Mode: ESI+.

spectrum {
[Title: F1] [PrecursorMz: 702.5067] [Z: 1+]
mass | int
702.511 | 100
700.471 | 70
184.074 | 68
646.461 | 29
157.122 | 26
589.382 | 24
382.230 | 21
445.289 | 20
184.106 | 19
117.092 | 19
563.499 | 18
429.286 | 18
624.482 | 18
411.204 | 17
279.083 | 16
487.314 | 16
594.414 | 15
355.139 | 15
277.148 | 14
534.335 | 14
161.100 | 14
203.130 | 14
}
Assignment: Level 3: PC 30:2 | C38H72NO8P | [M+H]+. Elutes at 631 s.
Peak formulas, by exact mass: 702.511 precursor; 594.414 C30H61NO8P+; 589.382 C31H58O8P+; 445.289 C20H46O8P+; 184.074 C5H15NO4P+; 157.122 C9H17O2+; 117.092 C6H13O2+

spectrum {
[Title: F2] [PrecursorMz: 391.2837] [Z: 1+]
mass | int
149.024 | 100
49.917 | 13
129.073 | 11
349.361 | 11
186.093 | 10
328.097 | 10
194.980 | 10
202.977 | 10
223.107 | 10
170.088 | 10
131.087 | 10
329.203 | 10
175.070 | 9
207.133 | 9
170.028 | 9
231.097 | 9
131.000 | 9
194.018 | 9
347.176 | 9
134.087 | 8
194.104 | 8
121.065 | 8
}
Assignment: Ion formula C24H39O4+; adduct and structure open. Likely class: Benzene and substituted derivatives. Estimated probability 0.93. Elutes at 293 s.
Peak formulas, by exact mass: 149.024 C8H5O3+; 131.087 C10H11+; 121.065 C8H9O+

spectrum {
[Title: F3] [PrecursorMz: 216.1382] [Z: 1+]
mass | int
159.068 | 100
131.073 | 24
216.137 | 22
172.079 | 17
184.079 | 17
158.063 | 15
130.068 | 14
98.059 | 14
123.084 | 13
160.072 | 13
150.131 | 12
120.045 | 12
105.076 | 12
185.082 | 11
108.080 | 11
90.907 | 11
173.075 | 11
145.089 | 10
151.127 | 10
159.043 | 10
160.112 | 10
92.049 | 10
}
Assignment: Ion C14H18NO+, likely [M+H]+ of C14H17NO; structure open. Likely class: Quinolines and derivatives. Estimated probability 0.98. Elutes at 270 s.
Structure candidates for C14H17NO [M+H]+, most likely first: Pseudane V, CCCCCc1cc(=O)c2ccccc2[nH]1 0.21; 2-isopentylquinoline-4-one, CC(C)CCc1cc(=O)c2ccccc2[nH]1 0.05; other 0.74
Peak formulas, by exact mass: 216.137 precursor; 160.112 C11H14N+ (C3H4O lost); 120.045 C7H6NO+ (C7H12 lost); 108.080 C7H10N+; 98.059 C5H8NO+; 92.049 C6H6N+

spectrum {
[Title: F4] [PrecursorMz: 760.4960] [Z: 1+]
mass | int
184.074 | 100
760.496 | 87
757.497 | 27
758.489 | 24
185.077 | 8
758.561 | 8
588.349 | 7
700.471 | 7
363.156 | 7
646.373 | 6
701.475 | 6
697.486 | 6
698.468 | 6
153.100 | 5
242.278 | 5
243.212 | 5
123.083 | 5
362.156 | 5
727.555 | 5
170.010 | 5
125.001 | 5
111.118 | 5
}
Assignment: The ion is best explained as C43H71NO8P+. Elutes at 579 s.
Peak formulas, by exact mass: 700.471 C41H67NO6P+ (C2H4O2 lost); 362.156 C26H20NO+; 243.212 C18H27+; 184.074 C5H15NO4P+; 170.010 C6H4NO5+; 125.001 C2H6O4P+; 111.118 C8H15+

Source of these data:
Study organism: Homo sapiens
Acquired on: maXis
Preparation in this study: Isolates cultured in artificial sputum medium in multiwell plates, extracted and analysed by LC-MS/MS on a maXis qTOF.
Medium: artificial sputum medium
Material: culture
Dataset: CF Strains ASM Media
Tags: Cystic Fibrosis, isolates, pathogen
MassIVE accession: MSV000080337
